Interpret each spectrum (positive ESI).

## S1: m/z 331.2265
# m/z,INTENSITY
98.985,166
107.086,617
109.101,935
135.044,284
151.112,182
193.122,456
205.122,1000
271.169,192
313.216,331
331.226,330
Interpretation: The ion is C21H31O3+. tR 1.2 min.
Peak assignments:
107.086: C8H11+
109.101: C8H13+
135.044: C8H7O2+
151.112: C10H15O+
193.122: C12H17O2+
205.122: C13H17O2+
271.169: C18H23O2+ (C3H8O lost)
313.216: C21H29O2+ (H2O lost)
331.226: C21H31O3+ (precursor)

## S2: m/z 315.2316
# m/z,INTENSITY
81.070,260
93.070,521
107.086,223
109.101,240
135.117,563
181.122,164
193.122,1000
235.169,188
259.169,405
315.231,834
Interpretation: C21H31O2+; most likely C21H30O2 as [M+H]+. No structure assigned. tR 1.2 min.
Peak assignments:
81.070: C6H9+
93.070: C7H9+
107.086: C8H11+
109.101: C8H13+
135.117: C10H15+
181.122: C11H17O2+
193.122: C12H17O2+
235.169: C15H23O2+ (C6H8 lost)
259.169: C17H23O2+ (C4H8 lost)
315.231: C21H31O2+ (precursor)
Candidates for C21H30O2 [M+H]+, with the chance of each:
delta9-Tetrahydrocannabinol, CCCCCc1cc(O)c2c(c1)OC(C)(C)C1CCC(C)=CC21: 0.21
Cannabidiol, C=C(C)C1CCC(C)=CC1c1c(O)cc(CCCCC)cc1O: 0.19
Isotetrahydrocannabinol, C=C(C)C1CCC2(C)CC1c1c(O)cc(CCCCC)cc1O2: 0.04
C=C(C)C1CCC=C(C)C1c1c(O)cc(CCCCC)cc1O: 0.04
CC=CC1CCC(C)=CC1c1c(O)cc(CCCCC)cc1O: 0.04
none of these: 0.48

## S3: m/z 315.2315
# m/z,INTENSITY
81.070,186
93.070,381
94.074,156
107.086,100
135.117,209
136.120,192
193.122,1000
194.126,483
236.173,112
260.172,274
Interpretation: C21H31O2+; most likely C21H30O2 as [M+H]+. No structure assigned. tR 1.3 min.
Peak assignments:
81.070: C6H9+
93.070: C7H9+
107.086: C8H11+
135.117: C10H15+
193.122: C12H17O2+
Candidates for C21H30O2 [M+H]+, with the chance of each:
delta9-Tetrahydrocannabinol, CCCCCc1cc(O)c2c(c1)OC(C)(C)C1CCC(C)=CC21: 0.20
Cannabidiol, C=C(C)C1CCC(C)=CC1c1c(O)cc(CCCCC)cc1O: 0.19
Isotetrahydrocannabinol, C=C(C)C1CCC2(C)CC1c1c(O)cc(CCCCC)cc1O2: 0.04
C=C(C)C1CCC=C(C)C1c1c(O)cc(CCCCC)cc1O: 0.04
CC=CC1CCC(C)=CC1c1c(O)cc(CCCCC)cc1O: 0.04
none of these: 0.49

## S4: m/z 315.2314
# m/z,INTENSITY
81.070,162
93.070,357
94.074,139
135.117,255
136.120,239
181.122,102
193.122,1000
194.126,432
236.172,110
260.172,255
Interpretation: C21H31O2+; most likely C21H30O2 as [M+H]+. No structure assigned. tR 1.3 min.
Peak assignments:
81.070: C6H9+
93.070: C7H9+
135.117: C10H15+
181.122: C11H17O2+
193.122: C12H17O2+
Candidates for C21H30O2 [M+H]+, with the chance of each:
delta9-Tetrahydrocannabinol, CCCCCc1cc(O)c2c(c1)OC(C)(C)C1CCC(C)=CC21: 0.20
Cannabidiol, C=C(C)C1CCC(C)=CC1c1c(O)cc(CCCCC)cc1O: 0.19
Isotetrahydrocannabinol, C=C(C)C1CCC2(C)CC1c1c(O)cc(CCCCC)cc1O2: 0.04
C=C(C)C1CCC=C(C)C1c1c(O)cc(CCCCC)cc1O: 0.04
CC=CC1CCC(C)=CC1c1c(O)cc(CCCCC)cc1O: 0.04
none of these: 0.49

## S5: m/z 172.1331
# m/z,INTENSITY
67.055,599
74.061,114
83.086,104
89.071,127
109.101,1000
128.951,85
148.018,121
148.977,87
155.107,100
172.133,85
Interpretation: The ion is C9H18NO2+. tR 1.3 min.
Peak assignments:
67.055: C5H7+
83.086: C6H11+ (C3H7NO2 lost)
109.101: C8H13+ (CH5NO2 lost)
155.107: C9H15O2+ (NH3 lost)
172.133: C9H18NO2+ (precursor)

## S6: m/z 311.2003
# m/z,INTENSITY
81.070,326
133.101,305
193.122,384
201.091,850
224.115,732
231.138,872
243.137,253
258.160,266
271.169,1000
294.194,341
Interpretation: The ion is C21H27O2+. tR 1.3 min.
Peak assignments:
81.070: C6H9+
133.101: C10H13+
193.122: C12H17O2+
201.091: C13H13O2+
231.138: C15H19O2+ (C6H8 lost)
243.137: C16H19O2+ (C5H8 lost)
271.169: C18H23O2+ (C3H4 lost)

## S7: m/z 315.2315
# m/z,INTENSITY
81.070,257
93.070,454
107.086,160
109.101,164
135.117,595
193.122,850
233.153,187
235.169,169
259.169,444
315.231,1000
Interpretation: C21H31O2+; most likely C21H30O2 as [M+H]+. No structure assigned. tR 1.3 min.
Peak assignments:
81.070: C6H9+
93.070: C7H9+
107.086: C8H11+
109.101: C8H13+
135.117: C10H15+
193.122: C12H17O2+
233.153: C15H21O2+ (C6H10 lost)
235.169: C15H23O2+ (C6H8 lost)
259.169: C17H23O2+ (C4H8 lost)
315.231: C21H31O2+ (precursor)
Candidates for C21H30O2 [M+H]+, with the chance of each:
delta9-Tetrahydrocannabinol, CCCCCc1cc(O)c2c(c1)OC(C)(C)C1CCC(C)=CC21: 0.21
Cannabidiol, C=C(C)C1CCC(C)=CC1c1c(O)cc(CCCCC)cc1O: 0.19
Isotetrahydrocannabinol, C=C(C)C1CCC2(C)CC1c1c(O)cc(CCCCC)cc1O2: 0.04
C=C(C)C1CCC=C(C)C1c1c(O)cc(CCCCC)cc1O: 0.04
CC=CC1CCC(C)=CC1c1c(O)cc(CCCCC)cc1O: 0.04
none of these: 0.48

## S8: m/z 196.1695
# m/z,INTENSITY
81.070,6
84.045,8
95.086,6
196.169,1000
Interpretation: The ion is C12H22NO+. tR 1.3 min.
Peak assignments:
81.070: C6H9+
84.045: C4H6NO+
95.086: C7H11+
196.169: C12H22NO+ (precursor)

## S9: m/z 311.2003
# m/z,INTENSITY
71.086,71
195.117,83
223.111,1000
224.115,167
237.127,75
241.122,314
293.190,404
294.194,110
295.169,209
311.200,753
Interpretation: Cannabinol, CCCCCc1cc(O)c2c(c1)OC(C)(C)c1ccc(C)cc1-2 or a close isomer (C21H26O2, [M+H]+). Class: Benzopyrans. tR 1.3 min.
Peak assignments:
71.086: C5H11+
195.117: C15H15+
223.111: C16H15O+ (C5H12O lost)
237.127: C17H17O+ (C4H10O lost)
241.122: C16H17O2+ (C5H10 lost)
293.190: C21H25O+ (H2O lost)
295.169: C20H23O2+ (CH4 lost)
311.200: C21H27O2+ (precursor)
Candidates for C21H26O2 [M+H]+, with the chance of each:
Cannabinol, CCCCCc1cc(O)c2c(c1)OC(C)(C)c1ccc(C)cc1-2: 0.37
Cannabinodiol, C=C(C)c1ccc(C)cc1-c1c(O)cc(CCCCC)cc1O: 0.05
6,6,10-trimethyl-3-pentylbenzo[c]chromen-1-ol, CCCCCc1cc(O)c2c(c1)OC(C)(C)c1cccc(C)c1-2: 0.04
none of these: 0.54

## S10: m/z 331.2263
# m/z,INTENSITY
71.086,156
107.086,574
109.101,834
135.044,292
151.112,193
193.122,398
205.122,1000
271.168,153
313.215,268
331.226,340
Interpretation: The ion is C21H31O3+. tR 1.3 min.
Peak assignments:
71.086: C5H11+
107.086: C8H11+
109.101: C8H13+
135.044: C8H7O2+
151.112: C10H15O+
193.122: C12H17O2+
205.122: C13H17O2+
331.226: C21H31O3+ (precursor)

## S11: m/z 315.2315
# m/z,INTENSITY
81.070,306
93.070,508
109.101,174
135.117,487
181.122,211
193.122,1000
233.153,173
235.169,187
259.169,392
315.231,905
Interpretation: C21H31O2+; most likely C21H30O2 as [M+H]+. No structure assigned. tR 1.4 min.
Peak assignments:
81.070: C6H9+
93.070: C7H9+
109.101: C8H13+
135.117: C10H15+
181.122: C11H17O2+
193.122: C12H17O2+
233.153: C15H21O2+ (C6H10 lost)
235.169: C15H23O2+ (C6H8 lost)
259.169: C17H23O2+ (C4H8 lost)
315.231: C21H31O2+ (precursor)
Candidates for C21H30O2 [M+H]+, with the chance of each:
delta9-Tetrahydrocannabinol, CCCCCc1cc(O)c2c(c1)OC(C)(C)C1CCC(C)=CC21: 0.21
Cannabidiol, C=C(C)C1CCC(C)=CC1c1c(O)cc(CCCCC)cc1O: 0.19
Isotetrahydrocannabinol, C=C(C)C1CCC2(C)CC1c1c(O)cc(CCCCC)cc1O2: 0.04
C=C(C)C1CCC=C(C)C1c1c(O)cc(CCCCC)cc1O: 0.04
CC=CC1CCC(C)=CC1c1c(O)cc(CCCCC)cc1O: 0.04
none of these: 0.48

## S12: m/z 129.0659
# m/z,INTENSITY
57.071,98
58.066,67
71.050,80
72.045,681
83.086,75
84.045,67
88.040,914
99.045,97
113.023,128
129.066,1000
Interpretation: The ion is C5H9N2O2+. tR 1.4 min.
Peak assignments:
57.071: C4H9+ (CN2O2 lost)
58.066: C3H8N+ (C2HNO2 lost)
71.050: C4H7O+ (CH2N2O lost)
72.045: C3H6NO+ (C2H3NO lost)
84.045: C4H6NO+ (CH3NO lost)
88.040: C3H6NO2+ (C2H3N lost)
129.066: C5H9N2O2+ (precursor)

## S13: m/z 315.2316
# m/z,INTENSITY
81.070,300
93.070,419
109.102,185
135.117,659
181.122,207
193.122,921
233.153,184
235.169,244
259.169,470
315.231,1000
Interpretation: C21H31O2+; most likely C21H30O2 as [M+H]+. No structure assigned. tR 1.5 min.
Peak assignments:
81.070: C6H9+
93.070: C7H9+
109.102: C8H13+
135.117: C10H15+
181.122: C11H17O2+
193.122: C12H17O2+
233.153: C15H21O2+ (C6H10 lost)
235.169: C15H23O2+ (C6H8 lost)
259.169: C17H23O2+ (C4H8 lost)
315.231: C21H31O2+ (precursor)
Candidates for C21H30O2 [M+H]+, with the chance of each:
delta9-Tetrahydrocannabinol, CCCCCc1cc(O)c2c(c1)OC(C)(C)C1CCC(C)=CC21: 0.21
Cannabidiol, C=C(C)C1CCC(C)=CC1c1c(O)cc(CCCCC)cc1O: 0.19
Isotetrahydrocannabinol, C=C(C)C1CCC2(C)CC1c1c(O)cc(CCCCC)cc1O2: 0.04
C=C(C)C1CCC=C(C)C1c1c(O)cc(CCCCC)cc1O: 0.04
CC=CC1CCC(C)=CC1c1c(O)cc(CCCCC)cc1O: 0.04
none of these: 0.48

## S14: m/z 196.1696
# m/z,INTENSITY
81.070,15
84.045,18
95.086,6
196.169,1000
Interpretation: The ion is C12H22NO+. tR 1.5 min.
Peak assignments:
81.070: C6H9+
84.045: C4H6NO+
95.086: C7H11+
196.169: C12H22NO+ (precursor)

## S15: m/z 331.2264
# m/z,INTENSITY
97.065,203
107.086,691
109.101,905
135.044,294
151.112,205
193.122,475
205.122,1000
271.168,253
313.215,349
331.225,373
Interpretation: The ion is C21H31O3+. tR 1.5 min.
Peak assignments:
97.065: C6H9O+
107.086: C8H11+
109.101: C8H13+
135.044: C8H7O2+
151.112: C10H15O+
193.122: C12H17O2+
205.122: C13H17O2+
271.168: C18H23O2+ (C3H8O lost)
331.225: C21H31O3+ (precursor)

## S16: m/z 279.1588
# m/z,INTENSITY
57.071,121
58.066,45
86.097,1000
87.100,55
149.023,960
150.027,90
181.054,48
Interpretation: Unknown. tR 1.5 min.

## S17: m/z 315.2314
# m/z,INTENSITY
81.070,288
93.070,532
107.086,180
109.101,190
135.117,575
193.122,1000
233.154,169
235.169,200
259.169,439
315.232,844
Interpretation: C21H31O2+; most likely C21H30O2 as [M+H]+. No structure assigned. tR 1.5 min.
Peak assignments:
81.070: C6H9+
93.070: C7H9+
107.086: C8H11+
109.101: C8H13+
135.117: C10H15+
193.122: C12H17O2+
233.154: C15H21O2+ (C6H10 lost)
235.169: C15H23O2+ (C6H8 lost)
259.169: C17H23O2+ (C4H8 lost)
315.232: C21H31O2+ (precursor)
Candidates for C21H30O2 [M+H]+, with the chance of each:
delta9-Tetrahydrocannabinol, CCCCCc1cc(O)c2c(c1)OC(C)(C)C1CCC(C)=CC21: 0.21
Cannabidiol, C=C(C)C1CCC(C)=CC1c1c(O)cc(CCCCC)cc1O: 0.19
Isotetrahydrocannabinol, C=C(C)C1CCC2(C)CC1c1c(O)cc(CCCCC)cc1O2: 0.04
C=C(C)C1CCC=C(C)C1c1c(O)cc(CCCCC)cc1O: 0.04
CC=CC1CCC(C)=CC1c1c(O)cc(CCCCC)cc1O: 0.04
none of these: 0.48

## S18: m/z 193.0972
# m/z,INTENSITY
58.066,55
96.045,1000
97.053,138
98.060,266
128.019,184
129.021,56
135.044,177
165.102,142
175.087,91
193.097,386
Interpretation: Best ion formula, uncertain: C10H13N2O2+. tR 1.6 min.
Peak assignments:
58.066: C3H8N+
96.045: C5H6NO+ (C5H7NO lost)
98.060: C5H8NO+ (C5H5NO lost)
135.044: C8H7O2+ (C2H6N2 lost)
165.102: C9H13N2O+ (CO lost)
175.087: C10H11N2O+ (H2O lost)
193.097: C10H13N2O2+ (precursor)

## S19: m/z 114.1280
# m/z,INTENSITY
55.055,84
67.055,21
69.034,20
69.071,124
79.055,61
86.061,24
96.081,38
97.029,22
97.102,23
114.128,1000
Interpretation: The ion is C7H16N+. tR 1.6 min.
Peak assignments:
55.055: C4H7+ (C3H9N lost)
69.071: C5H9+ (C2H7N lost)
97.102: C7H13+ (NH3 lost)
114.128: C7H16N+ (precursor)

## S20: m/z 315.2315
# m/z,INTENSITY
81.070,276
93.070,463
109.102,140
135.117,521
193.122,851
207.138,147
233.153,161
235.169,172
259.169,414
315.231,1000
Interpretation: C21H31O2+; most likely C21H30O2 as [M+H]+. No structure assigned. tR 1.6 min.
Peak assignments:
81.070: C6H9+
93.070: C7H9+
109.102: C8H13+
135.117: C10H15+
193.122: C12H17O2+
207.138: C13H19O2+
233.153: C15H21O2+ (C6H10 lost)
235.169: C15H23O2+ (C6H8 lost)
259.169: C17H23O2+ (C4H8 lost)
315.231: C21H31O2+ (precursor)
Candidates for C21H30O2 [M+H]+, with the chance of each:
delta9-Tetrahydrocannabinol, CCCCCc1cc(O)c2c(c1)OC(C)(C)C1CCC(C)=CC21: 0.21
Cannabidiol, C=C(C)C1CCC(C)=CC1c1c(O)cc(CCCCC)cc1O: 0.19
Isotetrahydrocannabinol, C=C(C)C1CCC2(C)CC1c1c(O)cc(CCCCC)cc1O2: 0.04
C=C(C)C1CCC=C(C)C1c1c(O)cc(CCCCC)cc1O: 0.04
CC=CC1CCC(C)=CC1c1c(O)cc(CCCCC)cc1O: 0.04
none of these: 0.48

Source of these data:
Organism listed for the study: Water
Preparation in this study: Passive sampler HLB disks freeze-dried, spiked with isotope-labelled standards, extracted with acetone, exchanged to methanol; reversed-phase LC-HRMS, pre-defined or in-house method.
Sample metadata: method: in-house method, reversed-phase LC-HRMS; material: river water passive sampler extract
